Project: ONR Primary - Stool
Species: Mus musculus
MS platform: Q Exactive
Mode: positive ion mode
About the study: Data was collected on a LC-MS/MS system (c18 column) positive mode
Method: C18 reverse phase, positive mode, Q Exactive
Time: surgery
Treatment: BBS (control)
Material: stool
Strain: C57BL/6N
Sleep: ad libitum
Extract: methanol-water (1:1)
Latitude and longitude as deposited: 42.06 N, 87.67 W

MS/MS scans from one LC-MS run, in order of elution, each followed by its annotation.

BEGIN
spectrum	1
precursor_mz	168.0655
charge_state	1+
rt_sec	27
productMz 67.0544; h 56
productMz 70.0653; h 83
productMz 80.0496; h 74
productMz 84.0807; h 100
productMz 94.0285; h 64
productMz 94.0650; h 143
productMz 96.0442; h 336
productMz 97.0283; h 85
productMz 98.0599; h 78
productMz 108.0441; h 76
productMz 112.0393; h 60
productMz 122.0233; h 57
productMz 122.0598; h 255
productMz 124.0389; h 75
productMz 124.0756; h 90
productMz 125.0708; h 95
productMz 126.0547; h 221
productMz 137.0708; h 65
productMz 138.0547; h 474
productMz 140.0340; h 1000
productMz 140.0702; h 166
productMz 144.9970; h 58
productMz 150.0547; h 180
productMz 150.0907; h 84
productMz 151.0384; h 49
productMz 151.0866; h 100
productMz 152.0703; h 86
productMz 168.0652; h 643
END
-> Composition C8H10NO3+; not identified further. Confidence 1.00.
Peak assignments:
  168.0652: C8H10NO3+ precursor
  151.0384: C8H7O3+ loss of NH3
  150.0547: C8H8NO2+ loss of H2O
  140.0702: C7H10NO2+ loss of CO
  140.0340: C6H6NO3+ loss of C2H4
  138.0547: C7H8NO2+ loss of CH2O
  126.0547: C6H8NO2+ loss of C2H2O
  124.0756: C7H10NO+ loss of CO2
  124.0389: C6H6NO2+ loss of C2H4O
  122.0598: C7H8NO+ loss of CH2O2
  122.0233: C6H4NO2+ loss of C2H6O
  112.0393: C5H6NO2+ loss of C3H4O
  108.0441: C6H6NO+ loss of C2H4O2
  98.0599: C5H8NO+ loss of C3H2O2
  97.0283: C5H5O2+ loss of C3H5NO
  96.0442: C5H6NO+ loss of C3H4O2
  94.0650: C6H8N+ loss of C2H2O3
  94.0285: C5H4NO+ loss of C3H6O2
  84.0807: C5H10N+ loss of C3O3
  80.0496: C5H6N+ loss of C3H4O3
  70.0653: C4H8N+ loss of C4H2O3
  67.0544: C5H7+ loss of C3H3NO3

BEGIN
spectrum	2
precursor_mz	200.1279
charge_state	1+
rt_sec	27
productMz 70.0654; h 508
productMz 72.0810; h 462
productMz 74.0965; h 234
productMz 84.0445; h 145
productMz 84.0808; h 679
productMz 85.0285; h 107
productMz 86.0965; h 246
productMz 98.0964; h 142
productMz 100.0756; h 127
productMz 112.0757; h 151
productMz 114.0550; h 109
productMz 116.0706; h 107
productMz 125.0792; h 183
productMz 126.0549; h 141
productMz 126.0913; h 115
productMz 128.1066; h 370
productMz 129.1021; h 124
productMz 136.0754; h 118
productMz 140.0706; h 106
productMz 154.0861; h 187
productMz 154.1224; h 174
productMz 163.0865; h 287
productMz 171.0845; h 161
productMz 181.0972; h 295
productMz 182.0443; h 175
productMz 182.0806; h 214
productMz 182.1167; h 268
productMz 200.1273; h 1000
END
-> Composition C10H18NO3+; not identified further. Confidence 0.99.
Peak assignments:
  200.1273: C10H18NO3+ precursor
  182.1167: C10H16NO2+ loss of H2O
  154.1224: C9H16NO+ loss of CH2O2
  154.0861: C8H12NO2+ loss of C2H6O
  140.0706: C7H10NO2+ loss of C3H8O
  136.0754: C8H10NO+ loss of C2H8O2
  128.1066: C7H14NO+ loss of C3H4O2
  126.0913: C7H12NO+ loss of C3H6O2
  126.0549: C6H8NO2+ loss of C4H10O
  116.0706: C5H10NO2+ loss of C5H8O
  114.0550: C5H8NO2+ loss of C5H10O
  112.0757: C6H10NO+ loss of C4H8O2
  100.0756: C5H10NO+ loss of C5H8O2
  98.0964: C6H12N+ loss of C4H6O3
  86.0965: C5H12N+ loss of C5H6O3
  85.0285: C4H5O2+ loss of C6H13NO
  84.0808: C5H10N+ loss of C5H8O3
  84.0445: C4H6NO+ loss of C6H12O2
  74.0965: C4H12N+ loss of C6H6O3
  72.0810: C4H10N+ loss of C6H8O3
  70.0654: C4H8N+ loss of C6H10O3

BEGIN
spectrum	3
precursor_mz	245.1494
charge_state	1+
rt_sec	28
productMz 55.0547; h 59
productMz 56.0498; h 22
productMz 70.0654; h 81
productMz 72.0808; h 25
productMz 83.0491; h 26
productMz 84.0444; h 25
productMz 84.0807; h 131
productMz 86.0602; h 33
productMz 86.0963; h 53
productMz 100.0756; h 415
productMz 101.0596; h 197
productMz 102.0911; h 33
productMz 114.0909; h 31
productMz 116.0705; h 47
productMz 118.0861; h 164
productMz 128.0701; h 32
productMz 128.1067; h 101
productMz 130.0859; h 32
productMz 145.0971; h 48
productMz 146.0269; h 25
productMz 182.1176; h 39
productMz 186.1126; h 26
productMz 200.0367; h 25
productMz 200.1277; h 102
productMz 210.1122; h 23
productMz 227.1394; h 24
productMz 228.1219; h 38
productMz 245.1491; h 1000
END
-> Composition C11H21N2O4+; not identified further. Likely class: Carboxylic acids and derivatives. Confidence 1.00.
Peak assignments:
  245.1491: C11H21N2O4+ precursor
  228.1219: C11H18NO4+ loss of NH3
  227.1394: C11H19N2O3+ loss of H2O
  210.1122: C11H16NO3+ loss of H2O + NH3
  200.1277: C10H18NO3+ loss of CH3NO
  186.1126: C9H16NO3+ loss of C2H5NO
  182.1176: C10H16NO2+ loss of CH5NO2
  145.0971: C6H13N2O2+ loss of C5H8O2
  130.0859: C6H12NO2+ loss of C5H9NO2
  128.1067: C7H14NO+ loss of C4H7NO3
  128.0701: C6H10NO2+ loss of C5H11NO2
  118.0861: C5H12NO2+ loss of C6H9NO2
  116.0705: C5H10NO2+ loss of C6H11NO2
  114.0909: C6H12NO+ loss of C5H9NO3
  102.0911: C5H12NO+ loss of C6H9NO3
  101.0596: C5H9O2+ loss of C6H12N2O2
  100.0756: C5H10NO+ loss of C6H11NO3
  86.0963: C5H12N+ loss of C6H9NO4
  86.0602: C4H8NO+ loss of C7H13NO3
  84.0807: C5H10N+ loss of C6H11NO4
  84.0444: C4H6NO+ loss of C7H15NO3
  83.0491: C5H7O+ loss of C6H14N2O3
  72.0808: C4H10N+ loss of C7H11NO4
  70.0654: C4H8N+ loss of C7H13NO4
  56.0498: C3H6N+ loss of C8H15NO4
  55.0547: C4H7+ loss of C7H14N2O4

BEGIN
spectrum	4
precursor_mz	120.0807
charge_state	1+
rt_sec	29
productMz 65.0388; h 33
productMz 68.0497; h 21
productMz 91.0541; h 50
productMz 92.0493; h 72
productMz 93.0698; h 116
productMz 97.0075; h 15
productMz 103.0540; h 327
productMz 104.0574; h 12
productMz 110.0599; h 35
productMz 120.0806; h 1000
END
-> Composition C8H10N+; not identified further. Likely class: Organonitrogen compounds. Confidence 1.00.
Peak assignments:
  120.0806: C8H10N+ precursor
  103.0540: C8H7+ loss of NH3
  93.0698: C7H9+ loss of HCN
  92.0493: C6H6N+ loss of C2H4
  91.0541: C7H7+ loss of CH3N
  68.0497: C4H6N+ loss of C4H4
  65.0388: C5H5+ loss of C3H5N

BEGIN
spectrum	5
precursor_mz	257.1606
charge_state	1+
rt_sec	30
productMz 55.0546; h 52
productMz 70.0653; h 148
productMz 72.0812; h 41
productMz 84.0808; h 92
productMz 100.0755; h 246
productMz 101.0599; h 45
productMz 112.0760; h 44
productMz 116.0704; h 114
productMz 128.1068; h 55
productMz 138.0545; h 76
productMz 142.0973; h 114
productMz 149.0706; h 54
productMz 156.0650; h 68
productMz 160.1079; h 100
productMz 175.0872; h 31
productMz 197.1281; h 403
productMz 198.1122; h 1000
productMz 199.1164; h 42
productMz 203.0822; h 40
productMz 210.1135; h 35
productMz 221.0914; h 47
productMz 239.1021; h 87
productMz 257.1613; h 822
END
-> Likely formula C11H20N4O3 ([M+H]+, ion C11H21N4O3+). Likely class: Carboxylic acids and derivatives. Confidence 0.95.
Structure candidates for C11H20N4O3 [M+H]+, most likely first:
  N=C(N)NCCCCC(=O)N1CCCC1C(=O)O (in silico) (0.20)
  other (0.80)
Peak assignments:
  257.1613: C11H21N4O3+ precursor
  198.1122: C10H16NO3+ loss of CH5N3
  197.1281: C10H17N2O2+ loss of CH4N2O
  160.1079: C6H14N3O2+ loss of C5H7NO
  156.0650: C7H10NO3+ loss of C4H11N3
  149.0706: C8H9N2O+ loss of C3H12N2O2
  142.0973: C6H12N3O+ loss of C5H9NO2
  138.0545: C7H8NO2+ loss of C4H13N3O
  128.1068: C7H14NO+ loss of C4H7N3O2
  116.0704: C5H10NO2+ loss of C6H11N3O
  112.0760: C6H10NO+ loss of C5H11N3O2
  101.0599: C5H9O2+ loss of C6H12N4O
  100.0755: C5H10NO+ loss of C6H11N3O2
  84.0808: C5H10N+ loss of C6H11N3O3
  72.0812: C4H10N+ loss of C7H11N3O3
  70.0653: C4H8N+ loss of C7H13N3O3
  55.0546: C4H7+

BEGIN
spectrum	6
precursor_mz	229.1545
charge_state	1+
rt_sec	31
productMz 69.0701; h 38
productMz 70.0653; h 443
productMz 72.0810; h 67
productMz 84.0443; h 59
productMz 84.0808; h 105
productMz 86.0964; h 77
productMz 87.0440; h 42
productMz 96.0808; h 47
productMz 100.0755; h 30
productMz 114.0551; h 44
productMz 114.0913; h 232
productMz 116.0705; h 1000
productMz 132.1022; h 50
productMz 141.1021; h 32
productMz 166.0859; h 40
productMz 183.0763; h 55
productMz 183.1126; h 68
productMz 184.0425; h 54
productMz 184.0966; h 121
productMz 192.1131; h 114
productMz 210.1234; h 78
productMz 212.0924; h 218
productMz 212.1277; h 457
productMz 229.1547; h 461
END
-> Likely formula C11H20N2O3 ([M+H]+, ion C11H21N2O3+). Likely class: Carboxylic acids and derivatives. Confidence 0.99.
Structure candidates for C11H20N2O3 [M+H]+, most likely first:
  1-(6-aminohexanoyl)pyrrolidine-2-carboxylic acid, NCCCCCC(=O)N1CCCC1C(=O)O (in silico) (0.19)
  other (0.81)
Peak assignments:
  229.1547: C11H21N2O3+ precursor
  212.1277: C11H18NO3+ loss of NH3
  184.0966: C9H14NO3+ loss of C2H7N
  183.1126: C9H15N2O2+ loss of C2H6O
  166.0859: C9H12NO2+ loss of C2H9NO
  132.1022: C6H14NO2+ loss of C5H7NO
  116.0705: C5H10NO2+ loss of C6H11NO
  114.0913: C6H12NO+ loss of C5H9NO2
  114.0551: C5H8NO2+ loss of C6H13NO
  96.0808: C6H10N+ loss of C5H11NO3
  87.0440: C4H7O2+ loss of C7H14N2O
  86.0964: C5H12N+ loss of C6H9NO3
  84.0808: C5H10N+ loss of C6H11NO3
  84.0443: C4H6NO+ loss of C7H15NO2
  72.0810: C4H10N+ loss of C7H11NO3
  70.0653: C4H8N+ loss of C7H13NO3

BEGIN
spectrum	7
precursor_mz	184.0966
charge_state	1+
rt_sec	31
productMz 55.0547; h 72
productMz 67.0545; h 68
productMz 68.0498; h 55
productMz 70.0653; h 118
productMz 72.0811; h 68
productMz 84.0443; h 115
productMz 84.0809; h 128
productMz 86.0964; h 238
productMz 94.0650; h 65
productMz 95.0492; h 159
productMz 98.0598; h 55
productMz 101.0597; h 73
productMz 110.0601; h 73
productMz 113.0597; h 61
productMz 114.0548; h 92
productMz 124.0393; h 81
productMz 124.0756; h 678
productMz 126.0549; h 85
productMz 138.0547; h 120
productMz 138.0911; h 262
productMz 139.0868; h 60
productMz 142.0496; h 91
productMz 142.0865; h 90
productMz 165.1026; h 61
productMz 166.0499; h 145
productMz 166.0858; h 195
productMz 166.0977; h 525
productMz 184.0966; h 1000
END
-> Composition C9H14NO3+; not identified further. Confidence 1.00.
Peak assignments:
  184.0966: C9H14NO3+ precursor
  166.0858: C9H12NO2+ loss of H2O
  142.0865: C7H12NO2+ loss of C2H2O
  142.0496: C6H8NO3+ loss of C3H6
  138.0911: C8H12NO+ loss of CH2O2
  138.0547: C7H8NO2+ loss of C2H6O
  126.0549: C6H8NO2+ loss of C3H6O
  124.0756: C7H10NO+ loss of C2H4O2
  124.0393: C6H6NO2+ loss of C3H8O
  114.0548: C5H8NO2+ loss of C4H6O
  113.0597: C6H9O2+ loss of C3H5NO
  110.0601: C6H8NO+ loss of C3H6O2
  101.0597: C5H9O2+ loss of C4H5NO
  98.0598: C5H8NO+ loss of C4H6O2
  95.0492: C6H7O+ loss of C3H7NO2
  94.0650: C6H8N+ loss of C3H6O3
  86.0964: C5H12N+ loss of C4H2O3
  84.0809: C5H10N+ loss of C4H4O3
  84.0443: C4H6NO+ loss of C5H8O2
  72.0811: C4H10N+ loss of C5H4O3
  70.0653: C4H8N+ loss of C5H6O3
  68.0498: C4H6N+ loss of C5H8O3
  67.0545: C5H7+ loss of C4H7NO3
  55.0547: C4H7+ loss of C5H7NO3

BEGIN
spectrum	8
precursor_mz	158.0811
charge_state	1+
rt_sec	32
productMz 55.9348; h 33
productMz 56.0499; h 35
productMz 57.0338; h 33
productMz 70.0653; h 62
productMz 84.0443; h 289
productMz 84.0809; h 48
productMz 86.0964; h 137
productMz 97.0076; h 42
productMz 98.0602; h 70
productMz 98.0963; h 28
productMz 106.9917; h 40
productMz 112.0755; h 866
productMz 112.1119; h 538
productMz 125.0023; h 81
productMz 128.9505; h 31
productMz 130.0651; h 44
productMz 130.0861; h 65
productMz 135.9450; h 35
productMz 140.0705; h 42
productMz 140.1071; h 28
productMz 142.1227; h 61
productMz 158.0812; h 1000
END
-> Composition C7H12NO3+; not identified further. Likely class: Carboxylic acids and derivatives. Confidence 1.00.
Structure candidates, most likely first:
  2-(ethylamino)pentanedioic acid, CCNC(CCC(=O)O)C(=O)O as [M+H-H2O]+ (0.10)
  1-ethyl-5-oxopyrrolidine-2-carboxylic acid, CCN1C(=O)CCC1C(=O)O as [M+H]+ (0.06)
  other (0.84)
Peak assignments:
  158.0812: C7H12NO3+ precursor
  140.0705: C7H10NO2+ loss of H2O
  130.0861: C6H12NO2+ loss of CO
  112.0755: C6H10NO+ loss of CH2O2
  98.0602: C5H8NO+ loss of C2H4O2
  86.0964: C5H12N+ loss of C2O3
  84.0809: C5H10N+ loss of C2H2O3
  84.0443: C4H6NO+ loss of C3H6O2
  70.0653: C4H8N+ loss of C3H4O3
  56.0499: C3H6N+ loss of C4H6O3

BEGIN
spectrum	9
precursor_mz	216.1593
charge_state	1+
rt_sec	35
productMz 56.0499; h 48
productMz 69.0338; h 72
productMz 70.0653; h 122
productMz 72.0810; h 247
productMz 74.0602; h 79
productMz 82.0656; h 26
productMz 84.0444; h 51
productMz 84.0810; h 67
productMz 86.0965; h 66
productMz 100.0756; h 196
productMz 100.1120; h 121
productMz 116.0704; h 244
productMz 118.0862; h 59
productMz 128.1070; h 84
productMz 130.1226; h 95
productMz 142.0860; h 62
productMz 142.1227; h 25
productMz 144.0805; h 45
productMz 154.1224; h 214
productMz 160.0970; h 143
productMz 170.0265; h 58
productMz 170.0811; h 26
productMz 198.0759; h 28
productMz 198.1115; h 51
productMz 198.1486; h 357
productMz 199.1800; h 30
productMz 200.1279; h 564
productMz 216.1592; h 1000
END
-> Likely formula C11H21NO3 ([M+H]+, ion C11H22NO3+). Confidence 0.82.
Structure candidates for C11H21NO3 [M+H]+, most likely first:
  CCC=CCCCNC(C(=O)O)C(C)O (0.06)
  Val-C6:0, CCCCCC(=O)NC(C(=O)O)C(C)C (0.04)
  CC(=O)CC(C)NC(CC(C)C)C(=O)O (0.04)
  other (0.86)
Peak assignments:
  216.1592: C11H22NO3+ precursor
  200.1279: C10H18NO3+ loss of CH4
  198.1486: C11H20NO2+ loss of H2O
  160.0970: C7H14NO3+ loss of C4H8
  154.1224: C9H16NO+ loss of C2H6O2
  142.1227: C8H16NO+ loss of C3H6O2
  142.0860: C7H12NO2+ loss of C4H10O
  130.1226: C7H16NO+ loss of C4H6O2
  128.1070: C7H14NO+ loss of C4H8O2
  118.0862: C5H12NO2+ loss of C6H10O
  116.0704: C5H10NO2+ loss of C6H12O
  100.1120: C6H14N+ loss of C5H8O3
  100.0756: C5H10NO+ loss of C6H12O2
  86.0965: C5H12N+ loss of C6H10O3
  84.0810: C5H10N+ loss of C6H12O3
  84.0444: C4H6NO+ loss of C7H16O2
  82.0656: C5H8N+ loss of C6H14O3
  74.0602: C3H8NO+ loss of C8H14O2
  72.0810: C4H10N+ loss of C7H12O3
  70.0653: C4H8N+ loss of C7H14O3
  69.0338: C4H5O+ loss of C7H17NO2
  56.0499: C3H6N+ loss of C8H16O3

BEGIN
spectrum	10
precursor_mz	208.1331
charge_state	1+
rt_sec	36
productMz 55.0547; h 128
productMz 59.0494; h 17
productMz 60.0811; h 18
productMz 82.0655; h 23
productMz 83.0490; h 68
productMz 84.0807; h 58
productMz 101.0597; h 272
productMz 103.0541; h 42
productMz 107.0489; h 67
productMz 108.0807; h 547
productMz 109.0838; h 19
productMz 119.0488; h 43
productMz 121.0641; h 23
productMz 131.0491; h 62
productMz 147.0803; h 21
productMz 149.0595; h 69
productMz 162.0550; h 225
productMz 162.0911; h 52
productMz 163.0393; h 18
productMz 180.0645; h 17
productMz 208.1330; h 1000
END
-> Composition C12H18NO2+; not identified further. Confidence 1.00.
Peak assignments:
  208.1330: C12H18NO2+ precursor
  162.0911: C10H12NO+ loss of C2H6O
  149.0595: C9H9O2+ loss of C3H9N
  131.0491: C9H7O+ loss of C3H11NO
  121.0641: C8H9O+ loss of C4H9NO
  119.0488: C8H7O+ loss of C4H11NO
  108.0807: C7H10N+ loss of C5H8O2
  107.0489: C7H7O+ loss of C5H11NO
  103.0541: C8H7+ loss of C4H11NO2
  101.0597: C5H9O2+ loss of C7H9N
  84.0807: C5H10N+ loss of C7H8O2
  83.0490: C5H7O+ loss of C7H11NO
  82.0655: C5H8N+ loss of C7H10O2
  55.0547: C4H7+ loss of C8H11NO2

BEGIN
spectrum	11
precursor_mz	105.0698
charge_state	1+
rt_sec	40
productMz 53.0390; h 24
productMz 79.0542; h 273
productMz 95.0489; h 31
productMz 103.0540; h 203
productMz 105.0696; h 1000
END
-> Composition C8H9+; not identified further. Confidence 1.00.
Peak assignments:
  105.0696: C8H9+ precursor
  79.0542: C6H7+ loss of C2H2
  53.0390: C4H5+ loss of C4H4

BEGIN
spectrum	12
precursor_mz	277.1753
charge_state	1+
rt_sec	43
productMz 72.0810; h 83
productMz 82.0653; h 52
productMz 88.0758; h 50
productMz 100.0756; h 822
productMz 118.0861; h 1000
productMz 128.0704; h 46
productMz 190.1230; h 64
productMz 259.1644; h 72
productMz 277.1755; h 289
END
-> Likely formula C12H24N2O5 ([M+H]+, ion C12H25N2O5+). Likely class: Carboxylic acids and derivatives. Confidence 1.00.
Peak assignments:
  277.1755: C12H25N2O5+ precursor
  259.1644: C12H23N2O4+ loss of H2O
  128.0704: C6H10NO2+ loss of C6H15NO3
  118.0861: C5H12NO2+ loss of C7H13NO3
  100.0756: C5H10NO+ loss of C7H15NO4
  88.0758: C4H10NO+ loss of C8H15NO4
  82.0653: C5H8N+ loss of C7H17NO5
  72.0810: C4H10N+

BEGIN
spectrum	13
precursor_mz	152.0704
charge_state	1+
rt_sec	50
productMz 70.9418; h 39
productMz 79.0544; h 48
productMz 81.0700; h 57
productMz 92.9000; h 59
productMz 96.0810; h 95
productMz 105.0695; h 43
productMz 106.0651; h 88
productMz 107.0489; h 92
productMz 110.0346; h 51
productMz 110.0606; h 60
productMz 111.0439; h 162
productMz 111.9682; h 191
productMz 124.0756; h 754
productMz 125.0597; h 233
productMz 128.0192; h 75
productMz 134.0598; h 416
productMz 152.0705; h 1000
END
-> Composition C8H10NO2+; not identified further. Confidence 1.00.
Peak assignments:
  152.0705: C8H10NO2+ precursor
  134.0598: C8H8NO+ loss of H2O
  125.0597: C7H9O2+ loss of HCN
  124.0756: C7H10NO+ loss of CO
  111.0439: C6H7O2+ loss of C2H3N
  110.0606: C6H8NO+ loss of C2H2O
  107.0489: C7H7O+ loss of CH3NO
  106.0651: C7H8N+ loss of CH2O2
  96.0810: C6H10N+ loss of C2O2
  81.0700: C6H9+ loss of C2HNO2
  79.0544: C6H7+ loss of C2H3NO2

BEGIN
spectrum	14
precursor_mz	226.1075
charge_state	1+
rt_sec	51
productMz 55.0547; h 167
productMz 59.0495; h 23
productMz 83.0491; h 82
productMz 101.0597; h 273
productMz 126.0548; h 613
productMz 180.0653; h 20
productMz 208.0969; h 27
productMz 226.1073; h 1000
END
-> Likely formula C11H15NO4 ([M+H]+, ion C11H16NO4+). Confidence 0.95.
Structure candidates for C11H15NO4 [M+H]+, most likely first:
  5-(3-hydroxy-2-methyl-4-oxo-1-pyridinyl)pentanoic acid, Cc1c(O)c(=O)ccn1CCCCC(=O)O (0.17)
  Cc1cc(O)cc(=O)n1CCCCC(=O)O (in silico) (0.06)
  other (0.77)
Peak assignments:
  226.1073: C11H16NO4+ precursor
  208.0969: C11H14NO3+ loss of H2O
  126.0548: C6H8NO2+ loss of C5H8O2
  101.0597: C5H9O2+ loss of C6H7NO2
  83.0491: C5H7O+ loss of C6H9NO3
  55.0547: C4H7+ loss of C7H9NO4

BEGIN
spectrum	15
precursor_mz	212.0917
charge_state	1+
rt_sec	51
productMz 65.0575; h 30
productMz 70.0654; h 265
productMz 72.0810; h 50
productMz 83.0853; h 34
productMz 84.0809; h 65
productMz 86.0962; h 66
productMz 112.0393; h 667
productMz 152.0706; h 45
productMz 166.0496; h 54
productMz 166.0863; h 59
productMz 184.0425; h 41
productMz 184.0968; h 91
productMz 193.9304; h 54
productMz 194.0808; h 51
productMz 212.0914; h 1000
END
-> Composition C10H14NO4+; not identified further. Confidence 0.99.
Peak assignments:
  212.0914: C10H14NO4+ precursor
  194.0808: C10H12NO3+ loss of H2O
  184.0968: C9H14NO3+ loss of CO
  166.0863: C9H12NO2+ loss of CH2O2
  166.0496: C8H8NO3+ loss of C2H6O
  152.0706: C8H10NO2+ loss of C2H4O2
  112.0393: C5H6NO2+ loss of C5H8O2
  84.0809: C5H10N+ loss of C5H4O4
  83.0853: C6H11+ loss of C4H3NO4
  72.0810: C4H10N+ loss of C6H4O4
  70.0654: C4H8N+ loss of C6H6O4

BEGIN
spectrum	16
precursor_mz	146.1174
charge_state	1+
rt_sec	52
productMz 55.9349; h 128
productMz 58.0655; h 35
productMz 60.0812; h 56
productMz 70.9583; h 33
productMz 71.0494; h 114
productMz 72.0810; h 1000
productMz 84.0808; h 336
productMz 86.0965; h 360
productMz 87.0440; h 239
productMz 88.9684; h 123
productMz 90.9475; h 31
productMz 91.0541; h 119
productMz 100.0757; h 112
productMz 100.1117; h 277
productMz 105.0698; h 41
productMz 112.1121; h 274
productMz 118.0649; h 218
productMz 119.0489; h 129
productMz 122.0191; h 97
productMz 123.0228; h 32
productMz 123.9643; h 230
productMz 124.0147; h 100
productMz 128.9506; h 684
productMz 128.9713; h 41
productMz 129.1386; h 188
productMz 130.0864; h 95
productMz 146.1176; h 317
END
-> Composition C7H16NO2+; not identified further. Confidence 1.00.
Peak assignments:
  146.1176: C7H16NO2+ precursor
  130.0864: C6H12NO2+ loss of CH4
  100.1117: C6H14N+ loss of CH2O2
  100.0757: C5H10NO+ loss of C2H6O
  87.0440: C4H7O2+ loss of C3H9N
  86.0965: C5H12N+ loss of C2H4O2
  84.0808: C5H10N+ loss of C2H6O2
  72.0810: C4H10N+ loss of C3H6O2
  71.0494: C4H7O+ loss of C3H9NO
  60.0812: C3H10N+ loss of C4H6O2

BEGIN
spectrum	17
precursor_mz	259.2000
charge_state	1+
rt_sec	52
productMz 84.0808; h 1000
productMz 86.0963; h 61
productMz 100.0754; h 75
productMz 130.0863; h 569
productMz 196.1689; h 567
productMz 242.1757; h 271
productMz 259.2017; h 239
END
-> Likely formula C13H26N2O3 ([M+H]+, ion C13H27N2O3+). Likely class: Carboxylic acids and derivatives. Confidence 0.98.
Peak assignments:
  259.2017: C13H27N2O3+ precursor
  242.1757: C13H24NO3+ loss of NH3
  196.1689: C12H22NO+ loss of CH5NO2
  130.0863: C6H12NO2+ loss of C7H15NO
  100.0754: C5H10NO+ loss of C8H17NO2
  86.0963: C5H12N+ loss of C8H15NO3
  84.0808: C5H10N+ loss of C8H17NO3

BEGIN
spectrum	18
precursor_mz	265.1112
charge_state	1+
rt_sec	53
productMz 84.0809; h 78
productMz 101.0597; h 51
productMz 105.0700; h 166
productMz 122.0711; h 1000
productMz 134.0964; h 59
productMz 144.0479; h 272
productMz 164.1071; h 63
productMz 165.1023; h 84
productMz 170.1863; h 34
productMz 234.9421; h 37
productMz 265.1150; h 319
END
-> Ion formula probably C12H17N4OS+. Confidence 0.80.
Peak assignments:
  165.1023: C9H13N2O+ loss of C3H4N2S
  164.1071: C10H14NO+ loss of C2H3N3S
  144.0479: C6H10NOS+ loss of C6H7N3
  134.0964: C9H12N+ loss of C3H5N3OS
  122.0711: C6H8N3+ loss of C6H9NOS
  105.0700: C8H9+ loss of C4H8N4OS
  84.0809: C5H10N+ loss of C7H7N3OS

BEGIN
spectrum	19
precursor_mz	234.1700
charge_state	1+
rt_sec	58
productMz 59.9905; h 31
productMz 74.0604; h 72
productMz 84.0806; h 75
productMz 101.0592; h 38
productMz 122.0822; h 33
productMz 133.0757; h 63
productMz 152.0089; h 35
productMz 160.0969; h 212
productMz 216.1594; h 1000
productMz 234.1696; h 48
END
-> Likely formula C11H23NO4 ([M+H]+, ion C11H24NO4+). Confidence 0.92.
Structure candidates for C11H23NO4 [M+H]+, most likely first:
  3,4,5-trihydroxy-2-(pentylamino)hexanal, CCCCCNC(C=O)C(O)C(O)C(C)O (0.16)
  Sinbaglustat, CCCCCN1CC(O)C(O)C(O)C1CO (0.10)
  other (0.74)
Peak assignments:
  234.1696: C11H24NO4+ precursor
  216.1594: C11H22NO3+ loss of H2O
  160.0969: C7H14NO3+ loss of C4H10O
  84.0806: C5H10N+ loss of C6H14O4
  74.0604: C3H8NO+ loss of C8H16O3

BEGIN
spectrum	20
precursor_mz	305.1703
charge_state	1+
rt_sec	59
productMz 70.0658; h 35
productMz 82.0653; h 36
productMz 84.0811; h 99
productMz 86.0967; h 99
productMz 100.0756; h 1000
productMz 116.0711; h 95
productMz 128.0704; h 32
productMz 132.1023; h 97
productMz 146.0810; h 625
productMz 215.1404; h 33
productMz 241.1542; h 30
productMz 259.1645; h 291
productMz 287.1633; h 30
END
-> Likely formula C13H24N2O6 ([M+H]+, ion C13H25N2O6+). Likely class: Carboxylic acids and derivatives. Confidence 1.00.
Structure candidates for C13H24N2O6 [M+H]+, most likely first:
  CCC(C)C(NC(=O)C(NC(C)C(=O)O)C(C)O)C(=O)O (in silico) (0.05)
  CCC(C)C(NC(=O)C(C)NC(C(=O)O)C(C)O)C(=O)O (in silico) (0.05)
  other (0.90)
Peak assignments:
  259.1645: C12H23N2O4+ loss of CH2O2
  146.0810: C6H12NO3+ loss of C7H13NO3
  132.1023: C6H14NO2+ loss of C7H11NO4
  116.0711: C5H10NO2+ loss of C8H15NO4
  100.0756: C5H10NO+
  86.0967: C5H12N+
  84.0811: C5H10N+

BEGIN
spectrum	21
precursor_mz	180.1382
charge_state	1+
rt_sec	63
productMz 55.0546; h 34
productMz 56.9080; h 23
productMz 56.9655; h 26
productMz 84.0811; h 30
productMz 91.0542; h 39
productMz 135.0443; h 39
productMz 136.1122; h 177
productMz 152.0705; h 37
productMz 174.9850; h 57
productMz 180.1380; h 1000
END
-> Composition C11H18NO+; not identified further. Confidence 0.98.
Peak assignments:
  180.1380: C11H18NO+ precursor
  136.1122: C9H14N+ loss of C2H4O
  91.0542: C7H7+ loss of C4H11NO
  84.0811: C5H10N+ loss of C6H8O
  55.0546: C4H7+ loss of C7H11NO

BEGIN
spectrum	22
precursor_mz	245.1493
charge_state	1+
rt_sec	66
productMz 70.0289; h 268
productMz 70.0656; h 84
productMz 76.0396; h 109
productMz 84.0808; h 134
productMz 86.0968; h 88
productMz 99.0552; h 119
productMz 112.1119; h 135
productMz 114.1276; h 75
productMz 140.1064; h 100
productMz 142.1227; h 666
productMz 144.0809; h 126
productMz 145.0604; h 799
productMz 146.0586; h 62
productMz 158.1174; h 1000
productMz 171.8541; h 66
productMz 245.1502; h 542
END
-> Likely formula C11H20N2O4 ([M+H]+, ion C11H21N2O4+). Likely class: Carboxylic acids and derivatives. Confidence 0.86.
Peak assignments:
  245.1502: C11H21N2O4+ precursor
  158.1174: C8H16NO2+ loss of C3H5NO2
  145.0604: C5H9N2O3+ loss of C6H12O
  144.0809: C10H10N+ loss of CH11NO4
  142.1227: C8H16NO+ loss of C3H5NO3
  140.1064: C8H14NO+ loss of C3H7NO3
  114.1276: C7H16N+ loss of C4H5NO4
  112.1119: C7H14N+ loss of C4H7NO4
  99.0552: C4H7N2O+ loss of C7H14O3
  86.0968: C5H12N+ loss of C6H9NO4
  84.0808: C5H10N+ loss of C6H11NO4
  76.0396: C2H6NO2+ loss of C9H15NO2
  70.0656: C4H8N+ loss of C7H13NO4
  70.0289: C3H4NO+ loss of C8H17NO3
